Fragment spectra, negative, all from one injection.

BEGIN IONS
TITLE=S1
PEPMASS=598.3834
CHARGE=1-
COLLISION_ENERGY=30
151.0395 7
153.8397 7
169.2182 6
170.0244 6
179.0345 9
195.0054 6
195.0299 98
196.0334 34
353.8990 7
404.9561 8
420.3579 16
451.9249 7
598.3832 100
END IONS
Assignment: Unassigned. Retention 9.6 min.

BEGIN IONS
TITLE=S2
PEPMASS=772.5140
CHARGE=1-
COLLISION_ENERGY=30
98.0943 6
99.1073 6
100.0464 6
168.1610 5
279.2328 7 C18H31O2-
281.2487 100 C18H33O2-
293.2123 90 C18H29O3-
399.3647 6 C28H47O-
408.2444 5
408.2784 7 C23H38NO5-
461.4124 7 C27H58O3P-
704.5349 10
END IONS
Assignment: Lipid PE 36:3;O2 (C41H76NO10P, [M-H]-); chains and positions are not fixed. Confidence 0.99. Retention 8.6 min.

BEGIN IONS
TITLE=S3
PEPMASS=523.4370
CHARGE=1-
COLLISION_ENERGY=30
112.9856 12
171.1029 6 C9H15O3-
175.8895 4
195.1398 7 C12H19O2-
227.2018 100 C14H27O2-
266.3307 5
277.2181 14 C18H29O2-
295.2278 94 C18H31O3-
313.2400 13 C18H33O4-
341.1101 5
464.1717 4
END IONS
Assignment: Ion formula probably C32H59O5-. Confidence 0.89. Retention 9.1 min.

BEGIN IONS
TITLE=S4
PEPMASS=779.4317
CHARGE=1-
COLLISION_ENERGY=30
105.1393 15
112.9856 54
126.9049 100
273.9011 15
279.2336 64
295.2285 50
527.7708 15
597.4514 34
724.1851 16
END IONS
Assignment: Not annotated. Retention 9.4 min.

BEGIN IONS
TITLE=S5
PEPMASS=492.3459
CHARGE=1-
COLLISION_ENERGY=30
78.9586 10 O3P-
96.9599 14
107.8675 3
125.8909 3
140.0117 18 C2H7NO4P-
156.8028 3
196.0379 62 C5H11NO5P-
200.8748 3
251.0984 3
282.7028 3
295.3008 27 C20H39O-
431.2928 13 C23H44O5P- loss of C2H7NO
482.5448 3
492.3466 100 C25H51NO6P- (precursor)
END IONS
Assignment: Ion formula C25H51NO6P-; adduct and structure open. Confidence 0.98. Retention 7.7 min.

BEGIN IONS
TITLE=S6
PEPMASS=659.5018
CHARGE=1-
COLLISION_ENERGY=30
112.9854 5
127.0512 38 C5H7N2O2-
128.0350 5 C5H6NO3-
135.0566 3 C7H7N2O-
145.0617 27 C5H9N2O3-
253.2182 7 C16H29O2-
279.2329 26 C18H31O2-
311.2225 13 C18H31O4-
335.2705 11 C20H35N2O2-
353.2809 5 C20H37N2O3-
379.2597 7 C21H35N2O4-
397.3232 4 C26H41N2O-
457.2680 3
460.4709 4
597.9834 4
630.6238 3
641.4915 6 C39H65N2O5- loss of H2O
659.5001 100 C39H67N2O6- (precursor)
END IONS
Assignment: C39H67N2O6-; most likely C39H68N2O6 as [M-H]-. No structure assigned. Confidence 0.85. Retention 8.7 min.
Ranked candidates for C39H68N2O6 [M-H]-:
0.15 CCCCCC=CCC=CCCCCCCCC(=O)OC(C=CCCCCCC)CCCCCCC(=O)NC(CCC(N)=O)C(=O)O (in silico)
0.06 CCCCCC=CCC=CC(CCCCCCC(=O)NC(CCC(N)=O)C(=O)O)OC(=O)CCCCCCCC=CCCCCCC (in silico)
0.79 other

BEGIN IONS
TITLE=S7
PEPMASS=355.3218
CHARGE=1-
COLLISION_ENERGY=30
309.3163 79 C21H41O- loss of CH2O2
337.3111 3
355.3218 100 C22H43O3- (precursor)
END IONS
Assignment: Ion formula C22H43O3-; adduct and structure open. Confidence 0.99. Retention 9.6 min.

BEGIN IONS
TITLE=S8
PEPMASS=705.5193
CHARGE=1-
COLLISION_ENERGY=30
91.9336 3
124.0427 3
127.0509 8 C5H7N2O2-
145.0614 9 C5H9N2O3-
168.0425 17 C4H11NO4P-
231.7763 3
281.2475 7 C18H33O2-
283.2639 3
419.7007 3
423.2861 5 C21H44O6P-
579.4393 4
645.4979 100 C35H70N2O6P- loss of C2H4O2
END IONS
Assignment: SM 31:1;O2, C36H73N2O6P, [M+HCOO]-; sphingomyelin by its class-specific fragments. Retention 9.5 min.

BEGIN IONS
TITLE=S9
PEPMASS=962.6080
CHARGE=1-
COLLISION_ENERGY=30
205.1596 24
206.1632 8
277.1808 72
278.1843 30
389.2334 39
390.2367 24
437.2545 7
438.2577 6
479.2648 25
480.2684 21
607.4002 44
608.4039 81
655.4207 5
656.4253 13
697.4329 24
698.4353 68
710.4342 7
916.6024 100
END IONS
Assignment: No annotation. Retention 8.6 min.

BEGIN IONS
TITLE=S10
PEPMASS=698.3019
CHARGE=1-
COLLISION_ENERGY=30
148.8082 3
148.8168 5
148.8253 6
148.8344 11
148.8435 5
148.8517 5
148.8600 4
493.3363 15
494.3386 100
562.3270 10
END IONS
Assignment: No confident match or formula. Retention 8.0 min.

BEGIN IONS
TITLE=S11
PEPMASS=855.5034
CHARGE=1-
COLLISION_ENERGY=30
102.9562 45
153.1996 35
232.0698 40
241.0120 69 C6H10O8P-
255.2324 74 C16H31O2-
301.2174 80 C20H29O2-
342.3737 38
391.2251 45
409.7927 65
441.9392 38
480.4003 38 C33H52O2-•
855.5032 100 C45H76O13P- (precursor)
END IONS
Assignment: Lipid: PI 16:0_20:5 (C45H77O13P, [M-H]-). Retention 9.3 min.

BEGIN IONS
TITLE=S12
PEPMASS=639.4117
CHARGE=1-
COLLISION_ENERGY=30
165.0557 3
431.3531 100 C28H47O3-
END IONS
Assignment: Ion formula C35H59O10-; adduct and structure open. Confidence 0.99. Retention 9.0 min.

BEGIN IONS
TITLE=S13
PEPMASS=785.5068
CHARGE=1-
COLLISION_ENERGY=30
112.9855 100 C2H2NaO4-
114.9210 4
165.9750 5 C4HNNaO5-
262.7041 6
277.1196 5
277.2186 6 C18H29O2-
333.0215 5
348.8058 6
348.9251 6
406.4341 6
406.4644 7
565.7538 6
657.4986 22
END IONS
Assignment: Ion formula C39H75N2NaO10P-; adduct and structure open. Another ion of the same compound would help confirm this. Confidence 0.95. Retention 9.5 min.

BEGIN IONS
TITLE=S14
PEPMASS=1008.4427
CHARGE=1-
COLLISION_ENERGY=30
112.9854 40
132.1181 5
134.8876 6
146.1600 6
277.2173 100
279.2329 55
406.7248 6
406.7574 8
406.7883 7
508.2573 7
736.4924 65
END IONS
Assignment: Unassigned. Retention 9.8 min.

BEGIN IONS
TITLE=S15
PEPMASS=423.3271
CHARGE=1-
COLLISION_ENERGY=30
205.1597 30 C14H21O-
423.3268 100 C29H43O2- (precursor)
END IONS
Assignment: C29H43O2-; most likely C29H44O2 as [M-H]-. No structure assigned. Class: Benzene and substituted derivatives. Confidence 0.91. Retention 8.0 min.
Ranked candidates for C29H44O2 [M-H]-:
0.14 CC(C)(C)c1cc(Cc2cc(C(C)(C)C)cc(C(C)(C)C)c2O)c(O)c(C(C)(C)C)c1
0.06 CC(C)(C)CC(C)(C)c1ccc(O)c(Cc2cc(C(C)(C)CC(C)(C)C)ccc2O)c1
0.06 CCCCCCCc1cc(C)cc(Cc2cc(C)cc(CCCCCCC)c2O)c1O
0.05 2-[(2-hydroxy-4-octylphenyl)methyl]-5-octylphenol, CCCCCCCCc1ccc(Cc2ccc(CCCCCCCC)cc2O)c(O)c1
0.69 other

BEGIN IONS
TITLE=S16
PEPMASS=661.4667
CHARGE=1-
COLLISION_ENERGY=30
127.0511 81
128.0352 6
145.0618 61
193.0846 6 C9H14NaO3-
219.1003 6 C11H16NaO3-
233.1159 41 C12H18NaO3-
279.2328 48 C18H31O2-
281.2490 54 C18H33O2-
311.2228 100 C18H31O4-
333.2042 17 C18H30NaO4-
337.2863 29
355.2968 19 C23H40NaO-
381.2755 22 C24H38NaO2-
431.3555 7 C28H47O3-
593.4792 11
615.4619 19 C36H64NaO6- loss of CH2O2
618.5003 6
643.5060 11
END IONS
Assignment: Ion formula C37H66NaO8-; adduct and structure open. Another ion of the same compound would help confirm this. Confidence 0.98. Retention 9.3 min.

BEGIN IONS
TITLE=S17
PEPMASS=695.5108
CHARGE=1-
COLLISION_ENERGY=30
75.8924 12
78.0439 13
109.8742 13
255.2331 31 C16H31O2-
269.2479 12 C17H33O2-
277.2177 16 C18H29O2-
279.2324 100 C18H31O2-
286.0935 14
295.2281 38 C18H31O3-
297.3697 14
313.2388 25 C18H33O4-
320.7725 13
413.2549 36 C22H37O7-
416.0448 14
431.2658 22 C22H39O8-
439.2693 91 C24H39O7-
457.2796 79 C24H41O8-
695.5096 25 C40H71O9- (precursor)
END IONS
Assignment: Ion formula probably C40H71O9-. Another ion of the same compound would help confirm this. Confidence 0.73. Retention 8.5 min.

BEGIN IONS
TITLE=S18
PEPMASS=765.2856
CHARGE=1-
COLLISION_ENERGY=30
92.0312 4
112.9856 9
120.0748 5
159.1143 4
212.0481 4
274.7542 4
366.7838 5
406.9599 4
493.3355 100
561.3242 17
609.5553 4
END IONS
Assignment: Unknown. Retention 8.3 min.

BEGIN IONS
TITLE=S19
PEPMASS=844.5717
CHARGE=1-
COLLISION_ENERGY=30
168.0428 3
277.2176 5 C18H29O2-
279.2328 8 C18H31O2-
280.2363 3
281.2486 100 C18H33O2-
295.2277 47 C18H31O3-
297.2433 4 C18H33O3-
520.3022 4
784.5507 19 C43H79NO9P- loss of C2H4O2
END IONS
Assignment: Lipid PC 36:3;O (C44H82NO9P, [M+HCOO]-); chains and positions are not fixed. Confidence 0.94. Retention 8.8 min.

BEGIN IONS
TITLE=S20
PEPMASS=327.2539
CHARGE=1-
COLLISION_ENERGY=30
102.9482 7
146.9383 9
253.2542 3
281.2486 100 C18H33O2- loss of CH2O2
299.2574 5 C18H35O3- loss of CO
END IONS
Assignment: Ion formula C19H35O4-; adduct and structure open. Class: Fatty Acyls. Confidence 0.99. Retention 7.3 min.

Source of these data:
Organism or sample type: Helicoverpa armigera
Instrument: Thermo Fusion Tribrid Orbitrap
Study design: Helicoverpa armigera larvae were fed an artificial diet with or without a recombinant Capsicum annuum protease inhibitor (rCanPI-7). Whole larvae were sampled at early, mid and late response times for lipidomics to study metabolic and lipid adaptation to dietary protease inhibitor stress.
Time: late response (48 h)
Treatment: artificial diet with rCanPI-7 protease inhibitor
Medium: artificial diet
Material: whole larvae
Method: negative mode
Data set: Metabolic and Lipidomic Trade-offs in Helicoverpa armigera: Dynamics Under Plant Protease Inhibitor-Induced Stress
